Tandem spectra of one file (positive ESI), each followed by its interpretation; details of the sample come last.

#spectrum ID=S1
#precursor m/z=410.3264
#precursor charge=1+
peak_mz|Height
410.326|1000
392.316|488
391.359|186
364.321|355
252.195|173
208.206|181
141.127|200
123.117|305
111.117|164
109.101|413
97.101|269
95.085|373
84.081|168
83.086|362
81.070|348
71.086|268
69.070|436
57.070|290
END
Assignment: Composition C24H44NO4+; not identified further. (p = 0.99). Retention time: 5.6 min.
Fragment ions: 410.326: C24H44NO4+ (precursor); 392.316: C24H42NO3+ (loss of H2O); 364.321: C23H42NO2+ (loss of CH2O2); 252.195: C15H26NO2+; 208.206: C14H26N+; 141.127: C9H17O+; 123.117: C9H15+; 111.117: C8H15+; 109.101: C8H13+; 97.101: C7H13+; 95.085: C7H11+; 84.081: C5H10N+; 83.086: C6H11+; 81.070: C6H9+; 71.086: C5H11+; 69.070: C5H9+; 57.070: C4H9+

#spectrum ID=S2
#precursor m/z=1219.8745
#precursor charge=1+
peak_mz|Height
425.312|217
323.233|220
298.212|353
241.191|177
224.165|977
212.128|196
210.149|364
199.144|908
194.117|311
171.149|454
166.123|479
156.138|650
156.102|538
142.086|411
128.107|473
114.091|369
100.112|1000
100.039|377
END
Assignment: Likely formula C62H111N11O12 ([M+NH4]+, ion C62H115N12O12+). (p = 1.00). Retention time: 5.3 min.
Fragment ions: 323.233: C18H31N2O3+; 298.212: C15H28N3O3+; 241.191: C13H25N2O2+; 224.165: C13H22NO2+; 212.128: C11H18NO3+; 210.149: C12H20NO2+; 199.144: C10H19N2O2+; 194.117: C11H16NO2+; 171.149: C9H19N2O+; 166.123: C10H16NO+; 156.138: C9H18NO+; 156.102: C8H14NO2+; 142.086: C7H12NO2+; 128.107: C7H14NO+; 114.091: C6H12NO+; 100.112: C6H14N+; 100.039: C4H6NO2+

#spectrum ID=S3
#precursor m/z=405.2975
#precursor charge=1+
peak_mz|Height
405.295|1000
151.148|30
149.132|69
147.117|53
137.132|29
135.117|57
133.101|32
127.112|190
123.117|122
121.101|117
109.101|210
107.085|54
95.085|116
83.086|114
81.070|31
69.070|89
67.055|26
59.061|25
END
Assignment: Not annotated. Retention time: 5.4 min.

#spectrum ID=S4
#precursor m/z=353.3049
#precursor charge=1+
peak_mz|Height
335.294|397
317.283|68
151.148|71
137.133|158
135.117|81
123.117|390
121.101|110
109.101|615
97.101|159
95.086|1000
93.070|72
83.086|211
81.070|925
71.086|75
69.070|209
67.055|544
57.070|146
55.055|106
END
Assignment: Composition C22H41O3+; not identified further. (p = 0.99). Retention time: 5.5 min.
Fragment ions: 335.294: C22H39O2+ (loss of H2O); 317.283: C22H37O+ (loss of 2 H2O); 151.148: C11H19+; 137.133: C10H17+; 135.117: C10H15+; 123.117: C9H15+; 121.101: C9H13+; 109.101: C8H13+; 97.101: C7H13+; 95.086: C7H11+; 93.070: C7H9+; 83.086: C6H11+; 81.070: C6H9+; 71.086: C5H11+; 69.070: C5H9+; 67.055: C5H7+; 57.070: C4H9+; 55.055: C4H7+

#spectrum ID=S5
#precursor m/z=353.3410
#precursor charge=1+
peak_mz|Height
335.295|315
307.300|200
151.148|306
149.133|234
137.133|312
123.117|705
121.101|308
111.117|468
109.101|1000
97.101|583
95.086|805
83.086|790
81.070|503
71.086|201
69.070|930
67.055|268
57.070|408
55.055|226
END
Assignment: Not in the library, but it fragments like FA 22:1 offset by +14.0157 = +CH2. 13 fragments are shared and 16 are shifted. So [M+H]+ of C23H44O2. Likely change: one more CH2 (methylated form or homolog). The link is tentative. Retention time: 5.7 min.
Fragment ions: 151.148: C11H19+; 149.133: C11H17+; 137.133: C10H17+; 123.117: C9H15+; 121.101: C9H13+; 111.117: C8H15+; 109.101: C8H13+; 97.101: C7H13+; 95.086: C7H11+; 83.086: C6H11+; 81.070: C6H9+; 71.086: C5H11+; 69.070: C5H9+; 67.055: C5H7+; 57.070: C4H9+; 55.055: C4H7+

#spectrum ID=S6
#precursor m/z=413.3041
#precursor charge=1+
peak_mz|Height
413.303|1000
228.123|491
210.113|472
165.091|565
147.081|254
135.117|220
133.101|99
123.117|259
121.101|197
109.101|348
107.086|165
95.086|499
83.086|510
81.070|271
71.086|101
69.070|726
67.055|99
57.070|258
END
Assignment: Composition C27H41O3+; not identified further. (p = 0.98). Retention time: 5.5 min.
Fragment ions: 413.303: C27H41O3+ (precursor); 165.091: C10H13O2+; 147.081: C10H11O+; 135.117: C10H15+; 133.101: C10H13+; 123.117: C9H15+; 121.101: C9H13+; 109.101: C8H13+; 107.086: C8H11+; 95.086: C7H11+; 83.086: C6H11+; 81.070: C6H9+; 71.086: C5H11+; 69.070: C5H9+; 67.055: C5H7+; 57.070: C4H9+

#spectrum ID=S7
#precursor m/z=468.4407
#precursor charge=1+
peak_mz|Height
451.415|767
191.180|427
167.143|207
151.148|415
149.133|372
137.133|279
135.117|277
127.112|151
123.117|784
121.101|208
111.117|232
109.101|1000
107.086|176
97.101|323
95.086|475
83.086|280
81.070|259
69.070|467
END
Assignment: Composition C29H58NO3+; not identified further. (p = 1.00). Retention time: 5.8 min.
Fragment ions: 451.415: C29H55O3+ (loss of NH3); 191.180: C14H23+; 167.143: C11H19O+; 151.148: C11H19+; 149.133: C11H17+; 137.133: C10H17+; 135.117: C10H15+; 127.112: C8H15O+; 123.117: C9H15+; 121.101: C9H13+; 111.117: C8H15+; 109.101: C8H13+; 107.086: C8H11+; 97.101: C7H13+; 95.086: C7H11+; 83.086: C6H11+; 81.070: C6H9+; 69.070: C5H9+

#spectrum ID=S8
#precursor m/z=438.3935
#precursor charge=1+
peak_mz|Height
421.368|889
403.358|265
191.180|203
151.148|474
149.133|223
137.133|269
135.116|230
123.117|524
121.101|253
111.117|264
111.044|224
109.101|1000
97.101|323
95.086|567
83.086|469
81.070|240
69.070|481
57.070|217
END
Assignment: Likely formula C27H48O3 ([M+NH4]+, ion C27H52NO3+). (p = 0.99). Retention time: 5.7 min.
Fragment ions: 421.368: C27H49O3+ (loss of NH3); 403.358: C27H47O2+ (loss of H2O + NH3); 191.180: C14H23+; 151.148: C11H19+; 149.133: C11H17+; 137.133: C10H17+; 135.116: C10H15+; 123.117: C9H15+; 121.101: C9H13+; 111.117: C8H15+; 111.044: C6H7O2+; 109.101: C8H13+; 97.101: C7H13+; 95.086: C7H11+; 83.086: C6H11+; 81.070: C6H9+; 69.070: C5H9+; 57.070: C4H9+

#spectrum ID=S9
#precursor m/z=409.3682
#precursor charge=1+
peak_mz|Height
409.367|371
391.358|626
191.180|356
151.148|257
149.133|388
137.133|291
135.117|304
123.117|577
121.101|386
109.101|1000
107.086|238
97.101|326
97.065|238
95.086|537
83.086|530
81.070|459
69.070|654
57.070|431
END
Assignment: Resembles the [M+H]+ spectrum of FA 22:1 (m/z 339.3258); the precursor differs by +C4H6O. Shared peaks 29, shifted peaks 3. Formula C26H48O3, [M+H]+. The formula is firmer than the structure. Retention time: 5.6 min.
Fragment ions: 409.367: C26H49O3+ (precursor); 391.358: C26H47O2+ (loss of H2O); 191.180: C14H23+; 151.148: C11H19+; 149.133: C11H17+; 137.133: C10H17+; 135.117: C10H15+; 123.117: C9H15+; 121.101: C9H13+; 109.101: C8H13+; 107.086: C8H11+; 97.101: C7H13+; 97.065: C6H9O+; 95.086: C7H11+; 83.086: C6H11+; 81.070: C6H9+; 69.070: C5H9+; 57.070: C4H9+

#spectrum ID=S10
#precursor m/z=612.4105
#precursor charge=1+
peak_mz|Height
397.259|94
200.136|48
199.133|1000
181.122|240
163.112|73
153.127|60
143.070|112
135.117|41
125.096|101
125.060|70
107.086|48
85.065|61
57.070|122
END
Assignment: Likely formula C33H54O9 ([M+NH4]+, ion C33H58NO9+). (p = 0.98). Retention time: 5.7 min.
Structure candidates for C33H54O9 [M+NH4]+, most likely first: CCC1CC2CCC(O2)C(C)C(=O)OC(CC)CC2CCC(O2)C(C)C(=O)OC(CC)CC2CCC(O2)C(C)C(=O)O1 (in silico): 16%; something else: 84%
Fragment ions: 397.259: C22H37O6+; 199.133: C11H19O3+; 181.122: C11H17O2+; 163.112: C11H15O+; 153.127: C10H17O+; 143.070: C7H11O3+; 135.117: C10H15+; 125.096: C8H13O+; 125.060: C7H9O2+; 107.086: C8H11+; 85.065: C5H9O+; 57.070: C4H9+

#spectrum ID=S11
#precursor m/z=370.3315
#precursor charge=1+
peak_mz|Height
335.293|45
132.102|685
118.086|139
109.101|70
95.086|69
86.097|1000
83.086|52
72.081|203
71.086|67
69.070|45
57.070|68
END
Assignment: Likely formula C22H43NO3 ([M+H]+, ion C22H44NO3+). (p = 0.99). Retention time: 5.6 min.
Structure candidates for C22H43NO3 [M+H]+, most likely first: Leu-C16:0, CCCCCCCCCCCCCCCC(=O)NC(CC(C)C)C(=O)O: 30%; N-Palmitoyl isoleucine, CCCCCCCCCCCCCCCC(=O)NC(C(=O)O)C(C)CC: 9%; something else: 61%
Fragment ions: 335.293: C22H39O2+ (loss of H2O + NH3); 132.102: C6H14NO2+; 118.086: C5H12NO2+; 109.101: C8H13+; 95.086: C7H11+; 86.097: C5H12N+; 83.086: C6H11+; 72.081: C4H10N+; 71.086: C5H11+; 69.070: C5H9+; 57.070: C4H9+

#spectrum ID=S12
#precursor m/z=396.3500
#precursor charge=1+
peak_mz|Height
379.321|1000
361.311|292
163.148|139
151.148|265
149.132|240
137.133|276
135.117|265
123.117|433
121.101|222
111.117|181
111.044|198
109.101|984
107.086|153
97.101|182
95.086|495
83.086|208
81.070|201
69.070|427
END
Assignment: Likely formula C24H42O3 ([M+NH4]+, ion C24H46NO3+). (p = 0.99). Retention time: 5.3 min.
Fragment ions: 379.321: C24H43O3+ (loss of NH3); 361.311: C24H41O2+ (loss of H2O + NH3); 163.148: C12H19+; 151.148: C11H19+; 149.132: C11H17+; 137.133: C10H17+; 135.117: C10H15+; 123.117: C9H15+; 121.101: C9H13+; 111.117: C8H15+; 111.044: C6H7O2+; 109.101: C8H13+; 107.086: C8H11+; 97.101: C7H13+; 95.086: C7H11+; 83.086: C6H11+; 81.070: C6H9+; 69.070: C5H9+

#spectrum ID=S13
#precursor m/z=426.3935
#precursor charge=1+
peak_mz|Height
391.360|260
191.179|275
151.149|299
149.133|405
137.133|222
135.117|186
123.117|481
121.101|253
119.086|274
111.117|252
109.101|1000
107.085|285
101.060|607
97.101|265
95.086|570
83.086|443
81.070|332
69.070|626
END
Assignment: Likely formula C26H48O3 ([M+NH4]+, ion C26H52NO3+). (p = 0.94). Retention time: 5.5 min.
Fragment ions: 191.179: C14H23+; 151.149: C11H19+; 149.133: C11H17+; 137.133: C10H17+; 135.117: C10H15+; 123.117: C9H15+; 121.101: C9H13+; 119.086: C9H11+; 111.117: C8H15+; 109.101: C8H13+; 107.085: C8H11+; 101.060: C5H9O2+; 97.101: C7H13+; 95.086: C7H11+; 83.086: C6H11+; 81.070: C6H9+; 69.070: C5H9+

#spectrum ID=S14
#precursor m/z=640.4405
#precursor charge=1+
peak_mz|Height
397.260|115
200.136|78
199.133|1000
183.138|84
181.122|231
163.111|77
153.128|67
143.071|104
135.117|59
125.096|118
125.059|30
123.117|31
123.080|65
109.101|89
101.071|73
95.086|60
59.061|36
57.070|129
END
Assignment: Likely formula C35H58O9 ([M+NH4]+, ion C35H62NO9+). (p = 0.91). Retention time: 5.7 min.
Fragment ions: 397.260: C22H37O6+; 199.133: C11H19O3+; 183.138: C11H19O2+; 181.122: C11H17O2+; 163.111: C11H15O+; 153.128: C10H17O+; 143.071: C7H11O3+; 135.117: C10H15+; 125.096: C8H13O+; 123.080: C8H11O+; 109.101: C8H13+; 95.086: C7H11+; 57.070: C4H9+

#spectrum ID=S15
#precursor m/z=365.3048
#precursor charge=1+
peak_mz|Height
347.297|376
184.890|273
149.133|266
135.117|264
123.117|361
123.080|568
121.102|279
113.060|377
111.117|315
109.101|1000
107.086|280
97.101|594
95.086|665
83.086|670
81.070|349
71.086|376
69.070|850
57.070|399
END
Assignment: Composition C23H41O3+; not identified further. (p = 0.95). Retention time: 5.5 min.
Fragment ions: 347.297: C23H39O2+ (loss of H2O); 149.133: C11H17+; 135.117: C10H15+; 123.117: C9H15+; 123.080: C8H11O+; 121.102: C9H13+; 113.060: C6H9O2+; 111.117: C8H15+; 109.101: C8H13+; 107.086: C8H11+; 97.101: C7H13+; 95.086: C7H11+; 83.086: C6H11+; 81.070: C6H9+; 71.086: C5H11+; 69.070: C5H9+; 57.070: C4H9+

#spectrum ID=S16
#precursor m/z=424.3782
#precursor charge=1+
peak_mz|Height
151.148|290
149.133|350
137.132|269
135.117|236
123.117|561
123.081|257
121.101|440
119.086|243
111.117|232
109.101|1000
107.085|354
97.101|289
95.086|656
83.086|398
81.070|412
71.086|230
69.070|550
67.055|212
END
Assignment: Likely formula C26H46O3 ([M+NH4]+, ion C26H50NO3+). (p = 0.81). Retention time: 5.3 min.
Fragment ions: 151.148: C11H19+; 149.133: C11H17+; 137.132: C10H17+; 135.117: C10H15+; 123.117: C9H15+; 123.081: C8H11O+; 121.101: C9H13+; 119.086: C9H11+; 111.117: C8H15+; 109.101: C8H13+; 107.085: C8H11+; 97.101: C7H13+; 95.086: C7H11+; 83.086: C6H11+; 81.070: C6H9+; 71.086: C5H11+; 69.070: C5H9+; 67.055: C5H7+

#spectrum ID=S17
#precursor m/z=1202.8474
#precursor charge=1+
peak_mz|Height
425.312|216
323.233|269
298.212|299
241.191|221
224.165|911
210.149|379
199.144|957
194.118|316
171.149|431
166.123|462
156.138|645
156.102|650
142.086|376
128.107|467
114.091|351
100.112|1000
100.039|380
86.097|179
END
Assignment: Composition C62H112N11O12+; not identified further. (p = 1.00). Retention time: 5.4 min.
Fragment ions: 323.233: C18H31N2O3+; 298.212: C15H28N3O3+; 241.191: C13H25N2O2+; 224.165: C13H22NO2+; 210.149: C12H20NO2+; 199.144: C10H19N2O2+; 194.118: C11H16NO2+; 171.149: C9H19N2O+; 166.123: C10H16NO+; 156.138: C9H18NO+; 156.102: C8H14NO2+; 142.086: C7H12NO2+; 128.107: C7H14NO+; 114.091: C6H12NO+; 100.112: C6H14N+; 100.039: C4H6NO2+; 86.097: C5H12N+

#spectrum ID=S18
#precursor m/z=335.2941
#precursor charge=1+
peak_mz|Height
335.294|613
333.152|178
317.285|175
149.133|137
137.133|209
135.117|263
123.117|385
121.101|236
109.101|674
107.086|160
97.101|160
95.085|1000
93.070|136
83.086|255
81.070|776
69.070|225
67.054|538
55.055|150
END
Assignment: Composition C22H39O2+; not identified further. (p = 1.00). Retention time: 5.4 min.
Fragment ions: 335.294: C22H39O2+ (precursor); 317.285: C22H37O+ (loss of H2O); 149.133: C11H17+; 137.133: C10H17+; 135.117: C10H15+; 123.117: C9H15+; 121.101: C9H13+; 109.101: C8H13+; 107.086: C8H11+; 97.101: C7H13+; 95.085: C7H11+; 93.070: C7H9+; 83.086: C6H11+; 81.070: C6H9+; 69.070: C5H9+; 67.054: C5H7+; 55.055: C4H7+

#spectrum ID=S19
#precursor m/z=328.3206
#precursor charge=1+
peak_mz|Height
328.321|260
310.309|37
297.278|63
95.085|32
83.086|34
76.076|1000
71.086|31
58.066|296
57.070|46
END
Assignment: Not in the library, but it fragments like Thr-C17:0 (CCCCCCCCCCCCCCCCC(=O)NC(C(=O)O)C(C)O) offset by -43.9898 = -CO2. 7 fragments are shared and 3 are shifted. So [M+H]+ of C20H41NO2. Likely change: a carboxyl group missing. The formula is firmer than the structure. Retention time: 5.4 min.
Fragment ions: 328.321: C20H42NO2+ (precursor); 310.309: C20H40NO+ (loss of H2O); 95.085: C7H11+; 83.086: C6H11+; 76.076: C3H10NO+; 58.066: C3H8N+

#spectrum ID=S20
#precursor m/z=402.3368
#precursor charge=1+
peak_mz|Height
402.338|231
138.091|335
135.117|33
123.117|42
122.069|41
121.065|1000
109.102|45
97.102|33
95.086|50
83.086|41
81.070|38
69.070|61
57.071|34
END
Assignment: Likely formula C26H43NO2 ([M+H]+, ion C26H44NO2+). (p = 0.92). Retention time: 5.5 min.
Fragment ions: 402.338: C26H44NO2+ (precursor); 138.091: C8H12NO+; 123.117: C9H15+; 121.065: C8H9O+; 109.102: C8H13+; 95.086: C7H11+; 83.086: C6H11+; 69.070: C5H9+

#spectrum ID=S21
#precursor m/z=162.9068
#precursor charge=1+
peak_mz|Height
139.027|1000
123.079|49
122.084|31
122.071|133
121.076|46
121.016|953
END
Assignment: Unknown. Retention time: 5.5 min.

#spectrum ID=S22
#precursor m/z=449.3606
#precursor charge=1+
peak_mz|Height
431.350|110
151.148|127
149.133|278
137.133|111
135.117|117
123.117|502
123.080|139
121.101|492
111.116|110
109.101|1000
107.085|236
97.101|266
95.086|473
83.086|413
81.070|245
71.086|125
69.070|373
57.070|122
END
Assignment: No confident match or formula. Retention time: 5.7 min.

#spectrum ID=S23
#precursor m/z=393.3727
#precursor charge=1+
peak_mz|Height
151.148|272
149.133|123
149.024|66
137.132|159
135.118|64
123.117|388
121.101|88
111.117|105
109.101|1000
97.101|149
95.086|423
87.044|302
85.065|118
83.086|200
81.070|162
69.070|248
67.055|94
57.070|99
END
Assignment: Composition C26H49O2+; not identified further. (p = 0.97). Retention time: 5.6 min.
Fragment ions: 151.148: C11H19+; 149.133: C11H17+; 137.132: C10H17+; 135.118: C10H15+; 123.117: C9H15+; 121.101: C9H13+; 111.117: C8H15+; 109.101: C8H13+; 97.101: C7H13+; 95.086: C7H11+; 87.044: C4H7O2+; 85.065: C5H9O+; 83.086: C6H11+; 81.070: C6H9+; 69.070: C5H9+; 67.055: C5H7+; 57.070: C4H9+

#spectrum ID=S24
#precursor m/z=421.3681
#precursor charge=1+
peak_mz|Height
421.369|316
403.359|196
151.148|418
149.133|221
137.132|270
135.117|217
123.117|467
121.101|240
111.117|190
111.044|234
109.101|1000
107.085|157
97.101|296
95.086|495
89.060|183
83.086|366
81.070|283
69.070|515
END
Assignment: Composition C27H49O3+; not identified further. (p = 0.98). Retention time: 5.7 min.
Fragment ions: 421.369: C27H49O3+ (precursor); 403.359: C27H47O2+ (loss of H2O); 151.148: C11H19+; 149.133: C11H17+; 137.132: C10H17+; 135.117: C10H15+; 123.117: C9H15+; 121.101: C9H13+; 111.117: C8H15+; 111.044: C6H7O2+; 109.101: C8H13+; 107.085: C8H11+; 97.101: C7H13+; 95.086: C7H11+; 83.086: C6H11+; 81.070: C6H9+; 69.070: C5H9+

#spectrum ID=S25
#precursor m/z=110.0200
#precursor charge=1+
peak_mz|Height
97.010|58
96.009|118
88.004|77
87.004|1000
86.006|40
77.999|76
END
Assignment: Not annotated. Retention time: 5.6 min.

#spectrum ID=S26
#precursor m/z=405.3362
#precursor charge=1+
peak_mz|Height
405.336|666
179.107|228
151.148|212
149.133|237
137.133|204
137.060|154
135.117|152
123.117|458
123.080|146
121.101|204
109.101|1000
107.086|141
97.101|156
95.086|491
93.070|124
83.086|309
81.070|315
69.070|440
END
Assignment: C26H45O3+ fits the precursor and fragments; [M+H]+ of C26H44O3. Structure not assigned. Retention time: 5.3 min.
Fragment ions: 405.336: C26H45O3+ (precursor); 179.107: C11H15O2+; 151.148: C11H19+; 149.133: C11H17+; 137.133: C10H17+; 137.060: C8H9O2+; 135.117: C10H15+; 123.117: C9H15+; 123.080: C8H11O+; 121.101: C9H13+; 109.101: C8H13+; 107.086: C8H11+; 97.101: C7H13+; 95.086: C7H11+; 93.070: C7H9+; 83.086: C6H11+; 81.070: C6H9+; 69.070: C5H9+

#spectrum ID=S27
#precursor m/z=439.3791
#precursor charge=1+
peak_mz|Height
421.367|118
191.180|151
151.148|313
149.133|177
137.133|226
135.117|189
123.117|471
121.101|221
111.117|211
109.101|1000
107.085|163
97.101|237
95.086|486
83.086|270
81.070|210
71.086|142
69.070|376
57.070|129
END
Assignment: Likely formula C27H50O4 ([M+H]+, ion C27H51O4+). (p = 0.81). Retention time: 5.5 min.
Fragment ions: 421.367: C27H49O3+ (loss of H2O); 191.180: C14H23+; 151.148: C11H19+; 149.133: C11H17+; 137.133: C10H17+; 135.117: C10H15+; 123.117: C9H15+; 121.101: C9H13+; 111.117: C8H15+; 109.101: C8H13+; 107.085: C8H11+; 97.101: C7H13+; 95.086: C7H11+; 83.086: C6H11+; 81.070: C6H9+; 71.086: C5H11+; 69.070: C5H9+; 57.070: C4H9+

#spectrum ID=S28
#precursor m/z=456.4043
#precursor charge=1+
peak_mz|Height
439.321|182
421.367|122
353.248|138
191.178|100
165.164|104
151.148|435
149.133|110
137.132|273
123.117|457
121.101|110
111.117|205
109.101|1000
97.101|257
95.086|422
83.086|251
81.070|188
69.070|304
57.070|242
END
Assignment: Composition C27H54NO4+; not identified further. (p = 0.99). Retention time: 5.5 min.
Fragment ions: 421.367: C27H49O3+ (loss of H2O + NH3); 191.178: C14H23+; 165.164: C12H21+; 151.148: C11H19+; 149.133: C11H17+; 137.132: C10H17+; 123.117: C9H15+; 121.101: C9H13+; 111.117: C8H15+; 109.101: C8H13+; 97.101: C7H13+; 95.086: C7H11+; 83.086: C6H11+; 81.070: C6H9+; 69.070: C5H9+; 57.070: C4H9+

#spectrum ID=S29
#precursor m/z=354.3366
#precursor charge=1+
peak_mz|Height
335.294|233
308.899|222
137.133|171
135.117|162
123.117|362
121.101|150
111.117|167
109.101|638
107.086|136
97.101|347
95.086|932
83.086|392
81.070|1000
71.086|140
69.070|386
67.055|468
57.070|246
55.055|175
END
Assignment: Composition C22H44NO2+; not identified further. (p = 1.00). Retention time: 5.4 min.
Fragment ions: 137.133: C10H17+; 135.117: C10H15+; 123.117: C9H15+; 121.101: C9H13+; 111.117: C8H15+; 109.101: C8H13+; 107.086: C8H11+; 97.101: C7H13+; 95.086: C7H11+; 83.086: C6H11+; 81.070: C6H9+; 71.086: C5H11+; 69.070: C5H9+; 67.055: C5H7+; 57.070: C4H9+; 55.055: C4H7+

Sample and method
Source given for the study: environmental samples
Acquired on: Q Exactive
Preparation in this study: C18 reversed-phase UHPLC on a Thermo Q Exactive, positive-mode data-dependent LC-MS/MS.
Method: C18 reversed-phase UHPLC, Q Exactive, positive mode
Project: EMP 500 Metabolomics
MassIVE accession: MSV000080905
